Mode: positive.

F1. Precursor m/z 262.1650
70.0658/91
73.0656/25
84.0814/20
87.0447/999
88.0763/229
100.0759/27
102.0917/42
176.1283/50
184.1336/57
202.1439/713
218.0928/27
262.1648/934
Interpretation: Likely formula C12H23NO5 ([M+H]+, ion C12H24NO5+). (p = 0.96). Eluted at 198 s.
Annotated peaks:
- m/z 70.0658 C4H8N+
- m/z 87.0447 C4H7O2+
- m/z 88.0763 C4H10NO+
- m/z 102.0917 C5H12NO+
- m/z 176.1283 C8H18NO3+ (C4H6O2 lost)
- m/z 184.1336 C10H18NO2+ (C2H6O3 lost)
- m/z 202.1439 C10H20NO3+ (C2H4O2 lost)
- m/z 262.1648 C12H24NO5+ (precursor)

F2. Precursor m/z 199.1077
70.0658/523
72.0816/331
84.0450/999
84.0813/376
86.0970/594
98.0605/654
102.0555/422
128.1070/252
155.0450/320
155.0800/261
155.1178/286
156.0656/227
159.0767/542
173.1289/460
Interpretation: Ion formula C9H15N2O3+; adduct and structure open. (p = 0.93). Eluted at 190 s.
Annotated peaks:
- m/z 70.0658 C4H8N+
- m/z 72.0816 C4H10N+
- m/z 84.0450 C4H6NO+
- m/z 84.0813 C5H10N+
- m/z 86.0970 C5H12N+
- m/z 98.0605 C5H8NO+
- m/z 102.0555 C4H8NO2+ (C5H7NO lost)
- m/z 128.1070 C7H14NO+ (C2HNO2 lost)
- m/z 155.0450 C6H7N2O3+ (C3H8 lost)
- m/z 155.1178 C8H15N2O+ (CO2 lost)
- m/z 156.0656 C7H10NO3+ (C2H5N lost)
- m/z 159.0767 C6H11N2O3+ (C3H4 lost)

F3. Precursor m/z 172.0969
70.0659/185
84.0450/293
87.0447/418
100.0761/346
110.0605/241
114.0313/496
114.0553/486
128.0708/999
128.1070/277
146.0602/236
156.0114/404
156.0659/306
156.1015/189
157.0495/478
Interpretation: Ion formula C8H14NO3+; adduct and structure open. (p = 0.99). Eluted at 205 s.
Annotated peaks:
- m/z 70.0659 C4H8N+
- m/z 84.0450 C4H6NO+ (C4H8O2 lost)
- m/z 87.0447 C4H7O2+ (C4H7NO lost)
- m/z 100.0761 C5H10NO+ (C3H4O2 lost)
- m/z 110.0605 C6H8NO+ (C2H6O2 lost)
- m/z 114.0553 C5H8NO2+ (C3H6O lost)
- m/z 128.0708 C6H10NO2+ (C2H4O lost)
- m/z 128.1070 C7H14NO+ (CO2 lost)
- m/z 156.0659 C7H10NO3+ (CH4 lost)

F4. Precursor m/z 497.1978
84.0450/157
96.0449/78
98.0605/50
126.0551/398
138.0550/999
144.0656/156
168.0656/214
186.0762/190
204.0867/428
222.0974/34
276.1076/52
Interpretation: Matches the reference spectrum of (NAG)(NAM)-None. Formula C19H32N2O13, ion [M+H]+, structure C(O)C1OC(OC2C(CO)OC(O)C(NC(C)=O)C2OC(C)C(=O)O)C(NC(C)=O)C(O)C1O. Compound class: Organooxygen compounds. Eluted at 197 s.
Annotated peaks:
- m/z 84.0450 C4H6NO+
- m/z 98.0605 C5H8NO+
- m/z 126.0551 C6H8NO2+
- m/z 138.0550 C7H8NO2+
- m/z 144.0656 C6H10NO3+
- m/z 168.0656 C8H10NO3+
- m/z 186.0762 C8H12NO4+
- m/z 204.0867 C8H14NO5+ HexNAc oxonium
- m/z 276.1076 C11H18NO7+ from *C1C(CO)OC(O)C(NC(C)=O)C1OC(C)C(=O)O

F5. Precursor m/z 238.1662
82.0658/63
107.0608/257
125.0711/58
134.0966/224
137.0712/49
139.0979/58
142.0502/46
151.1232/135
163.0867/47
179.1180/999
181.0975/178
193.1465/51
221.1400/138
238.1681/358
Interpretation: Likely formula C11H19N5O ([M+H]+, ion C11H20N5O+). (p = 0.82). Eluted at 187 s.
Annotated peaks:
- m/z 82.0658 C5H8N+
- m/z 107.0608 C6H7N2+
- m/z 125.0711 C6H9N2O+
- m/z 134.0966 C9H12N+
- m/z 137.0712 C7H9N2O+
- m/z 139.0979 C6H11N4+ (C5H9NO lost)
- m/z 151.1232 C9H15N2+ (C2H5N3O lost)
- m/z 163.0867 C9H11N2O+ (C2H9N3 lost)
- m/z 179.1180 C10H15N2O+ (CH5N3 lost)
- m/z 238.1681 C11H20N5O+ (precursor)

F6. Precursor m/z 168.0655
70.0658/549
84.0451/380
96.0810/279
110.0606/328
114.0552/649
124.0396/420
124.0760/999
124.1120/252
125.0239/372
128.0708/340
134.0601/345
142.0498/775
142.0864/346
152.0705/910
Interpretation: Ion formula C8H10NO3+; adduct and structure open. (p = 0.99). Eluted at 190 s.
Annotated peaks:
- m/z 70.0658 C4H8N+ (C4H2O3 lost)
- m/z 84.0451 C4H6NO+ (C4H4O2 lost)
- m/z 96.0810 C6H10N+ (C2O3 lost)
- m/z 110.0606 C6H8NO+ (C2H2O2 lost)
- m/z 114.0552 C5H8NO2+ (C3H2O lost)
- m/z 124.0396 C6H6NO2+ (C2H4O lost)
- m/z 124.0760 C7H10NO+ (CO2 lost)
- m/z 125.0239 C6H5O3+ (C2H5N lost)
- m/z 142.0498 C6H8NO3+ (C2H2 lost)

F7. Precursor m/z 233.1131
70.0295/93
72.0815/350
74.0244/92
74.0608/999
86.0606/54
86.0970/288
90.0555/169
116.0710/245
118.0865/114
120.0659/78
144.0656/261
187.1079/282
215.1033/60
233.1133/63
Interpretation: Likely formula C9H16N2O5 ([M+H]+, ion C9H17N2O5+). (p = 0.96). Eluted at 187 s.
Annotated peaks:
- m/z 70.0295 C3H4NO+
- m/z 72.0815 C4H10N+
- m/z 74.0244 C2H4NO2+
- m/z 74.0608 C3H8NO+
- m/z 86.0606 C4H8NO+
- m/z 86.0970 C5H12N+
- m/z 90.0555 C3H8NO2+
- m/z 116.0710 C5H10NO2+
- m/z 118.0865 C5H12NO2+
- m/z 120.0659 C4H10NO3+
- m/z 144.0656 C6H10NO3+ (C3H7NO2 lost)
- m/z 187.1079 C8H15N2O3+ (CH2O2 lost)
- m/z 215.1033 C9H15N2O4+ (H2O lost)
- m/z 233.1133 C9H17N2O5+ (precursor)

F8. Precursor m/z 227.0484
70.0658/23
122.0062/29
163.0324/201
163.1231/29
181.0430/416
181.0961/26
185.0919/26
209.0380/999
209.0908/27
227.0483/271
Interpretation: Ion formula C9H11N2O3S+; adduct and structure open. (p = 0.98). Eluted at 197 s.
Annotated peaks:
- m/z 163.0324 C8H7N2S+ (CH2O2 + H2O lost)
- m/z 181.0430 C8H9N2OS+ (CH2O2 lost)
- m/z 209.0380 C9H9N2O2S+ (H2O lost)
- m/z 227.0483 C9H11N2O3S+ (precursor)

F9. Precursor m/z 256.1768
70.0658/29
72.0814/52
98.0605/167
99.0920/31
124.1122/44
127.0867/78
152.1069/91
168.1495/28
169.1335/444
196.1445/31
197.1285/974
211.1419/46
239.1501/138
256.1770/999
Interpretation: Likely formula C11H21N5O2 ([M+H]+, ion C11H22N5O2+). Class: Carboxylic acids and derivatives. (p = 0.99). Eluted at 191 s.
Possible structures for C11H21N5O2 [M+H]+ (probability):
- 20% CC(C)C1NC(=O)C(CCCNC(=N)N)NC1=O (in silico)
- 80% not listed
Annotated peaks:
- m/z 72.0814 C4H10N+
- m/z 98.0605 C5H8NO+
- m/z 124.1122 C8H14N+
- m/z 127.0867 C6H11N2O+
- m/z 152.1069 C9H14NO+
- m/z 169.1335 C9H17N2O+ (C2H5N3O lost)
- m/z 197.1285 C10H17N2O2+ (CH5N3 lost)
- m/z 239.1501 C11H19N4O2+ (NH3 lost)
- m/z 256.1770 C11H22N5O2+ (precursor)

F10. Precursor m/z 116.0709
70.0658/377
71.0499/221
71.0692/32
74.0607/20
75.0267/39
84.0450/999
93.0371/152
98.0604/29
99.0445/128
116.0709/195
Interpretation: Ion formula C5H10NO2+; adduct and structure open. (p = 0.99). Eluted at 190 s.
Annotated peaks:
- m/z 70.0658 C4H8N+ (CH2O2 lost)
- m/z 71.0499 C4H7O+ (CH3NO lost)
- m/z 84.0450 C4H6NO+ (CH4O lost)
- m/z 99.0445 C5H7O2+ (NH3 lost)
- m/z 116.0709 C5H10NO2+ (precursor)

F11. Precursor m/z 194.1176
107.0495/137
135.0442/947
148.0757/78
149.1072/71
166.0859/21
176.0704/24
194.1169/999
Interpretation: Ion formula C11H16NO2+; adduct and structure open. (p = 1.00). Eluted at 200 s.
Annotated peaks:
- m/z 107.0495 C7H7O+ (C4H9NO lost)
- m/z 135.0442 C8H7O2+ (C3H9N lost)
- m/z 148.0757 C9H10NO+ (C2H6O lost)
- m/z 194.1169 C11H16NO2+ (precursor)

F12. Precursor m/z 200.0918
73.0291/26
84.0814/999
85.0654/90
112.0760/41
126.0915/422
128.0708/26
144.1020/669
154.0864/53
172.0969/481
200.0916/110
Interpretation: Ion formula C9H14NO4+; adduct and structure open. (p = 0.99). Eluted at 203 s.
Possible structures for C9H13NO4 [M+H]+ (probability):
- 16% 1-(2-oxopropanoyl)piperidine-2-carboxylic acid, CC(=O)C(=O)N1CCCCC1C(=O)O
- 84% not listed
Annotated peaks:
- m/z 84.0814 C5H10N+
- m/z 85.0654 C5H9O+
- m/z 112.0760 C6H10NO+ (C3H4O3 lost)
- m/z 126.0915 C7H12NO+ (C2H2O3 lost)
- m/z 144.1020 C7H14NO2+ (C2O2 lost)
- m/z 154.0864 C8H12NO2+ (CH2O2 lost)
- m/z 172.0969 C8H14NO3+ (CO lost)
- m/z 200.0916 C9H14NO4+ (precursor)

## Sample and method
Species: Streptomyces cattleya
Instrument: Q Exactive
Study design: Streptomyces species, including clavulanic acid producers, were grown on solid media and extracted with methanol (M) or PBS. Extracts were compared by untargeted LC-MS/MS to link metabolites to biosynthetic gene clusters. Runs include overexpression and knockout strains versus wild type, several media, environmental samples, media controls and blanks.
Run details: extract: PBS; medium: R5A; genotype: wild type
Title: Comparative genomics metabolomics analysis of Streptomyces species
